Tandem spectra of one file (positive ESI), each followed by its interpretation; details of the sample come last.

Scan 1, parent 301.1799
121.065;100 = C8H9O+
301.180;16 = precursor
107.086;10 = C8H11+
93.070;7 = C7H9+
91.055;6 = C7H7+
135.081;6 = C9H11O+
175.112;5 = C12H15O+
149.096;5 = C10H13O+
193.122;5
190.135;5
286.047;5
105.070;5 = C8H9+
153.091;5
67.055;4 = C5H7+
79.055;4 = C6H7+
81.071;4 = C6H9+
95.050;3
111.081;3
119.086;3 = C9H11+
ID: Formula C19H24O3, ion [M+H]+. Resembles Testolactone (C1CC2C3CCC4=CC(=O)C=CC4(C)C3CCC2(C)OC1=O) but not peak for peak; possibly an isomer. The isomer CC12CCC3C(CC=C4CC(=O)C=CC43C)C1CCC(=O)O2 fits about as well. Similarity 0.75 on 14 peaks. Energy setting: 27.5.

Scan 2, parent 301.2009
139.075;100 = C8H11O2+
93.070;100 = C7H9+
113.096;95 = C7H13O+
157.086;84 = C8H13O3+
95.086;54 = C7H11+
97.065;48 = C6H9O+
111.081;48 = C7H11O+
81.071;34 = C6H9+
109.102;31 = C8H13+
109.065;26 = C7H9O+
107.086;25 = C8H11+
67.055;24 = C5H7+
121.065;21 = C8H9O+
79.055;20 = C6H7+
247.170;20 = C16H23O2+ (loss of 3 H2O)
265.180;20 = C16H25O3+ (loss of 2 H2O)
105.070;19 = C8H9+
149.133;19 = C11H17+
91.055;17 = C7H7+
95.050;17 = C6H7O+
55.055;16 = C4H7+
71.050;15 = C4H7O+
ID: Likely formula C16H28O5 ([M+H]+, ion C16H29O5+). Confidence 0.82. Energy setting: 27.5.

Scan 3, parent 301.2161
301.215;100 = precursor
147.080;82 = C10H11O+
229.159;51 = C16H21O+ (loss of C4H8O)
286.047;45
283.205;44 = C20H27O+ (loss of H2O)
81.070;37 = C6H9+
119.086;35 = C9H11+
105.070;31 = C8H9+
147.117;24 = C11H15+
93.070;24 = C7H9+
133.101;24 = C10H13+
95.086;23 = C7H11+
145.101;23 = C11H13+
107.086;22 = C8H11+
157.101;21 = C12H13+
161.096;20 = C11H13O+
159.117;20 = C12H15+
121.101;20 = C9H13+
79.055;20 = C6H7+
109.065;19 = C7H9O+
171.117;19 = C13H15+
185.132;19 = C14H17+
ID: The ion is C20H29O2+. Confidence 1.00. Energy setting: 27.5.

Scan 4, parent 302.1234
85.029;100 = C4H5O2+
182.081;88 = C9H12NO3+
72.082;81 = C4H10N+
140.071;50 = C7H10NO2+
97.029;47 = C5H5O2+
143.118;40
206.081;40 = C11H12NO3+ (loss of C2H8O4)
136.076;25 = C8H10NO+
171.113;25
86.097;24 = C5H12N+
164.070;21 = C9H10NO2+
108.081;21 = C7H10N+
152.071;21 = C8H10NO2+
127.039;17 = C6H7O3+
178.086;16 = C10H12NO2+
81.071;15 = C6H9+
109.029;15 = C6H5O2+
69.034;14 = C4H5O+
145.049;12 = C6H9O4+
95.050;10 = C6H7O+
248.092;10 = C13H14NO4+ (loss of 3 H2O)
55.055;10 = C4H7+
ID: Likely formula C13H19NO7 ([M+H]+, ion C13H20NO7+). Confidence 0.91. Energy setting: 27.5.
Possible structures for C13H19NO7 [M+H]+ (probability): 0.26 CCC1=C(C)C(=O)N(C2OC(CO)C(O)C(O)C2O)C1=O | 0.74 something else

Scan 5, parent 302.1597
85.029;100 = C4H5O2+
145.049;46 = C6H9O4+
97.029;23 = C5H5O2+
127.039;23 = C6H7O3+
69.034;15 = C4H5O+
174.149;12 = C9H20NO2+
163.060;11 = C6H11O5+
61.029;10 = C2H5O2+
156.138;9 = C9H18NO+
109.029;8 = C6H5O2+
286.165;7
105.071;7 = C8H9+
91.040;7 = C3H7O3+
84.045;6
81.034;6 = C5H5O+
57.034;5 = C3H5O+
73.029;4
99.045;4
ID: Phenylethyl 2-Glucoside, OCC1OC(OCCc2ccccc2)C(O)C(O)C1O or a close isomer (C14H20O6, [M+NH4]+). Confidence 0.90. Energy setting: 27.5.
Possible structures for C14H20O6 [M+NH4]+ (probability): 0.90 Phenylethyl 2-Glucoside, OCC1OC(OCCc2ccccc2)C(O)C(O)C1O | 0.10 something else

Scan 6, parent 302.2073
72.081;100 = C4H10N+
143.118;67 = C7H15N2O+
171.113;26 = C8H15N2O2+
86.097;24 = C5H12N+
157.133;7 = C8H17N2O+
132.102;7 = C6H14NO2+
55.055;5 = C4H7+
158.118;4
185.129;4
231.170;4
ID: Likely formula C14H27N3O4 ([M+H]+, ion C14H28N3O4+). Confidence 0.99. Energy setting: 27.5.
Possible structures for C14H27N3O4 [M+H]+ (probability): 0.18 Ala-Val-Ile, CCC(C)C(NC(=O)C(NC(=O)C(C)N)C(C)C)C(=O)O | 0.12 Ala-Val-Leu, CC(C)CC(NC(=O)C(NC(=O)C(C)N)C(C)C)C(=O)O | 0.70 something else

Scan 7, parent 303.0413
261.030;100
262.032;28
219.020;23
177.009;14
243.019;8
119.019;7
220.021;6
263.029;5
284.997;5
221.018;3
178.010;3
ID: Unassigned. Energy setting: 27.5.

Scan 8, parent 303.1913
174.149;100 = C9H20NO2+
156.138;79 = C9H18NO+
84.045;56 = C4H6NO+
286.165;52 = C14H24NO5+ (loss of NH3)
303.191;46 = precursor
69.071;23 = C5H9+
240.159;22 = C13H22NO3+ (loss of CH5NO2)
130.050;16 = C5H8NO3+
222.149;14 = C13H20NO2+ (loss of CH7NO3)
85.029;14 = C4H5O2+
55.055;10 = C4H7+
268.154;10 = C14H22NO4+ (loss of H2O + NH3)
93.070;9 = C7H9+
239.175;9 = C13H23N2O2+ (loss of CH2O2 + H2O)
285.181;9 = C14H25N2O4+ (loss of H2O)
95.086;9 = C7H11+
121.102;8 = C9H13+
139.111;7 = C9H15O+
97.102;7 = C7H13+
96.045;6 = C5H6NO+
81.070;6 = C6H9+
79.055;6 = C6H7+
ID: Likely formula C14H26N2O5 ([M+H]+, ion C14H27N2O5+). Confidence 0.97. Energy setting: 27.5.
Possible structures for C14H26N2O5 [M+H]+ (probability): 0.15 NC(CCC(=O)NCCCCCCCCC(=O)O)C(=O)O (in silico) | 0.85 something else

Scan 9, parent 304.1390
142.086;100 = C7H12NO2+
184.097;85 = C9H14NO3+
85.029;68 = C4H5O2+
97.029;43 = C5H5O2+
69.071;38 = C5H9+
71.086;21 = C5H11+
114.092;17 = C6H12NO+
208.097;16 = C11H14NO3+ (loss of C2H8O4)
127.039;16 = C6H7O3+
126.011;16
69.034;15 = C4H5O+
109.029;14 = C6H5O2+
250.107;11 = C13H16NO4+ (loss of 3 H2O)
81.034;9 = C5H5O+
60.045;9 = C2H6NO+
97.065;7 = C6H9O+
145.050;7 = C6H9O4+
96.081;6 = C6H10N+
57.034;6 = C3H5O+
86.024;6 = C3H4NO2+
107.073;6
61.029;5 = C2H5O2+
ID: The ion is C13H22NO7+. Confidence 0.98. Energy setting: 27.5.

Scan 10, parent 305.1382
83.050;100 = C5H7O+
145.065;20 = C10H9O+
55.055;14 = C4H7+
ID: Likely formula C17H20O5 ([M+H]+, ion C17H21O5+). Confidence 0.94. Energy setting: 27.5.
Possible structures for C17H20O5 [M+H]+ (probability): 0.23 9-acetoxy-8,10-epoxythymol 3-O-tiglate, CC=C(C)C(=O)Oc1cc(C)ccc1C1(COC(C)=O)CO1 | 0.77 something else

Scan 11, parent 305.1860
176.143;100 = C12H18N+
130.050;41 = C5H8NO3+
305.185;22 = precursor
85.029;14 = C4H5O2+
84.045;8 = C4H6NO+
118.065;8 = C8H8N+
102.055;7 = C4H8NO2+
288.159;5 = C17H22NO3+ (loss of NH3)
136.076;3
ID: Likely formula C17H24N2O3 ([M+H]+, ion C17H25N2O3+). Confidence 0.86. Energy setting: 27.5.
Possible structures for C17H24N2O3 [M+H]+ (probability): 0.13 NC(CCC(=O)Nc1ccc(C2CCCCC2)cc1)C(=O)O (in silico) | 0.87 something else

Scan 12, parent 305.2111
95.050;100 = C6H7O+
67.055;69 = C5H7+
81.071;42 = C6H9+
79.055;32 = C6H7+
93.070;31 = C7H9+
91.055;29 = C7H7+
109.065;28 = C7H9O+
273.185;25 = C18H25O2+ (loss of CH4O)
105.070;24 = C8H9+
135.080;22 = C9H11O+
95.086;22 = C7H11+
107.086;21 = C8H11+
55.055;17 = C4H7+
131.086;16 = C10H11+
107.050;15 = C7H7O+
305.210;15 = precursor
121.102;13 = C9H13+
133.101;12 = C10H13+
69.071;12 = C5H9+
83.050;10 = C5H7O+
143.086;10 = C11H11+
149.133;10 = C11H17+
ID: The ion is C19H29O3+. Confidence 1.00. Energy setting: 27.5.

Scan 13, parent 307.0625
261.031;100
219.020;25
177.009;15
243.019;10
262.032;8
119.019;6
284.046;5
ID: Unassigned. Energy setting: 27.5.

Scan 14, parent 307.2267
275.201;100 = C18H27O2+ (loss of CH4O)
81.071;93 = C6H9+
67.055;75 = C5H7+
95.050;60 = C6H7O+
93.071;54 = C7H9+
95.086;54 = C7H11+
307.227;51 = precursor
105.070;50 = C8H9+
91.055;45 = C7H7+
79.055;45 = C6H7+
119.086;41 = C9H11+
69.071;38 = C5H9+
133.101;35 = C10H13+
55.055;35 = C4H7+
123.081;34 = C8H11O+
147.117;30 = C11H15+
107.086;29 = C8H11+
203.045;26
109.065;24 = C7H9O+
121.101;23 = C9H13+
109.101;22 = C8H13+
131.086;20 = C10H11+
ID: The ion is C19H31O3+. Confidence 1.00. Energy setting: 27.5.
Possible structures for C19H30O3 [M+H]+ (probability): 0.10 CCC=CCC1C(=O)C=CC1CCCCCCCC(=O)OC | 0.90 something else

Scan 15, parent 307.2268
275.200;100 = C18H27O2+ (loss of CH4O)
81.071;95 = C6H9+
67.055;95 = C5H7+
95.086;63 = C7H11+
79.055;61 = C6H7+
91.055;55 = C7H7+
119.086;52 = C9H11+
93.070;51 = C7H9+
105.070;50 = C8H9+
95.050;49 = C6H7O+
55.055;41 = C4H7+
307.229;40 = precursor
69.071;39 = C5H9+
133.101;37 = C10H13+
107.086;30 = C8H11+
109.101;30 = C8H13+
147.117;23 = C11H15+
109.065;22 = C7H9O+
121.101;22 = C9H13+
123.081;21 = C8H11O+
145.101;19 = C11H13+
83.086;19 = C6H11+
ID: The ion is C19H31O3+. Confidence 1.00. Energy setting: 27.5.
Possible structures for C19H30O3 [M+H]+ (probability): 0.10 CCC=CCC1C(=O)C=CC1CCCCCCCC(=O)OC | 0.90 something else

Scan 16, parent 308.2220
137.060;100 = C8H9O2+
122.036;8
70.041;6
291.232;6
ID: Putatively Dihydrocapsaicin (C18H29NO3, [M+H]+): COc1cc(CNC(=O)CCCCCCC(C)C)ccc1O Ambiguous: n-vanillyldecanamide (CCCCCCCCCC(=O)NCc1ccc(O)c(OC)c1) fits too. Energy setting: 27.5.

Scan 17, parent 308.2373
308.237;100 = precursor
169.101;6 = C13H13+
236.143;5 = C17H18N+ (loss of C5H12)
70.066;5 = C4H8N+
197.132;5 = C15H17+
70.041;4
181.101;4 = C14H13+
250.159;4 = C18H20N+ (loss of C4H10)
252.174;3 = C18H22N+ (loss of C4H8)
278.190;3 = C20H24N+ (loss of C2H6)
131.086;3 = C10H11+
173.132;3 = C13H17+
264.174;3 = C19H22N+ (loss of C3H8)
279.197;3
145.101;2 = C11H13+
306.222;2
105.070;2 = C8H9+
195.117;2 = C15H15+
120.081;2 = C8H10N+
141.070;2 = C11H9+
134.096;2 = C9H12N+
129.070;1 = C10H9+
ID: The ion is C22H30N+. Confidence 0.99. Energy setting: 27.5.

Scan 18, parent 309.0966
163.039;100 = C9H7O3+
135.044;19 = C8H7O2+
145.028;14 = C9H5O2+
117.034;9 = C8H5O+
89.039;8 = C7H5+
83.050;5 = C5H7O+
309.096;4 = precursor
ID: The ion is C15H17O7+. Confidence 1.00. Energy setting: 27.5.

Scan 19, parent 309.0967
137.060;100 = C8H9O2+
147.044;94 = C9H7O2+
165.055;91 = C9H9O3+
91.055;83 = C7H7+
69.034;79 = C4H5O+
119.049;78 = C8H7O+
95.050;76 = C6H7O+
309.096;75 = precursor
81.034;63 = C5H5O+
109.065;63 = C7H9O+
81.071;49 = C6H9+
97.029;41 = C5H5O2+
79.055;33 = C6H7+
85.029;33 = C4H5O2+
127.039;28 = C6H7O3+
183.065;27 = C9H11O4+
149.060;24 = C9H9O2+
109.029;22 = C6H5O2+
123.044;21 = C7H7O2+
93.070;17 = C7H9+
107.050;17 = C7H7O+
53.039;17 = C4H5+
ID: The ion is C15H17O7+. Confidence 0.98. Energy setting: 27.5.

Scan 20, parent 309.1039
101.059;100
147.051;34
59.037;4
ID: No annotation. Energy setting: 27.5.

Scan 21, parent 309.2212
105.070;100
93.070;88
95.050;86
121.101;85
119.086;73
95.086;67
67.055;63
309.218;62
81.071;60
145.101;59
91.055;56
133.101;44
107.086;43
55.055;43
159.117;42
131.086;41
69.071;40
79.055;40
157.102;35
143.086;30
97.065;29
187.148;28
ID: Not annotated. Energy setting: 27.5.

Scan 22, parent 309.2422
81.071;100 = C6H9+
137.060;98 = C8H9O2+
69.071;57 = C5H9+
67.055;50 = C5H7+
95.086;49 = C7H11+
277.180;48
93.070;41 = C7H9+
277.216;37 = C18H29O2+ (loss of CH4O)
79.055;35 = C6H7+
135.117;28 = C10H15+
121.101;26 = C9H13+
107.086;25 = C8H11+
55.055;25 = C4H7+
125.096;23 = C8H13O+
105.070;23 = C8H9+
309.242;21 = precursor
91.055;21 = C7H7+
147.117;19 = C11H15+
55.019;18 = C3H3O+
109.102;18 = C8H13+
119.086;17 = C9H11+
109.065;15 = C7H9O+
ID: The ion is C19H33O3+. Confidence 1.00. Energy setting: 27.5.

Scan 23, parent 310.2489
310.249;100 = precursor
100.076;82 = C5H10NO+
142.123;34 = C8H16NO+
140.107;30 = C8H14NO+
171.149;24 = C9H19N2O+
152.107;17 = C9H14NO+
84.081;9 = C5H10N+
110.097;8 = C7H12N+
112.112;7 = C7H14N+
72.045;6 = C3H6NO+
194.154;6 = C12H20NO+
122.097;6 = C8H12N+
70.066;6 = C4H8N+
72.081;5 = C4H10N+
169.134;5 = C9H17N2O+
292.238;5 = C17H30N3O+ (loss of H2O)
223.181;5 = C13H23N2O+ (loss of C4H9NO)
129.139;4 = C7H17N2+
124.076;3
58.066;3
80.050;3
268.238;2
ID: Likely formula C17H31N3O2 ([M+H]+, ion C17H32N3O2+). Confidence 0.96. Energy setting: 27.5.
Possible structures for C17H31N3O2 [M+H]+ (probability): 0.10 CCC(O)C1CC=CC2CC(=O)NCCCNCCCCN21 | 0.05 Palustrine, CCC(O)C1CC=CC2CC(O)=NCCCCNCCCN21 | 0.85 something else

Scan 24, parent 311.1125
105.070;100 = C8H9+
95.086;55 = C7H11+
151.075;47 = C9H11O2+
69.034;45 = C4H5O+
91.055;41 = C7H7+
97.029;39 = C5H5O2+
133.065;36 = C9H9O+
93.070;34 = C7H9+
123.081;32 = C8H11O+
81.071;30 = C6H9+
109.065;24 = C7H9O+
79.055;23 = C6H7+
67.055;20 = C5H7+
311.113;19 = precursor
121.065;17 = C8H9O+
125.023;14 = C6H5O3+
293.101;11 = C15H17O6+ (loss of H2O)
95.050;11 = C6H7O+
107.086;11 = C8H11+
85.029;10 = C4H5O2+
143.034;9 = C6H7O4+
57.034;9 = C3H5O+
ID: The ion is C15H19O7+. Confidence 0.99. Energy setting: 27.5.

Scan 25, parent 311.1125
167.070;100 = C9H11O3+
121.065;74 = C8H9O+
93.070;67 = C7H9+
149.060;65 = C9H9O2+
69.034;33 = C4H5O+
85.029;22 = C4H5O2+
91.055;21 = C7H7+
81.034;12 = C5H5O+
95.050;11 = C6H7O+
127.039;10 = C6H7O3+
97.029;9 = C5H5O2+
311.111;8 = precursor
99.044;8 = C5H7O2+
73.029;7 = C3H5O2+
131.049;7 = C9H7O+
57.034;6 = C3H5O+
137.060;6 = C8H9O2+
79.055;5 = C6H7+
71.050;5 = C4H7O+
121.101;5 = C9H13+
53.039;5 = C4H5+
109.029;4 = C6H5O2+
ID: Likely formula C15H18O7 ([M+H]+, ion C15H19O7+). Confidence 0.77. Energy setting: 27.5.

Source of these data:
Organism listed for the study: Leonurus japonicus
Instrument: Q Exactive
Project: Reference metabolome of Leonurus japonicus, several tissues, redundant spectra removed
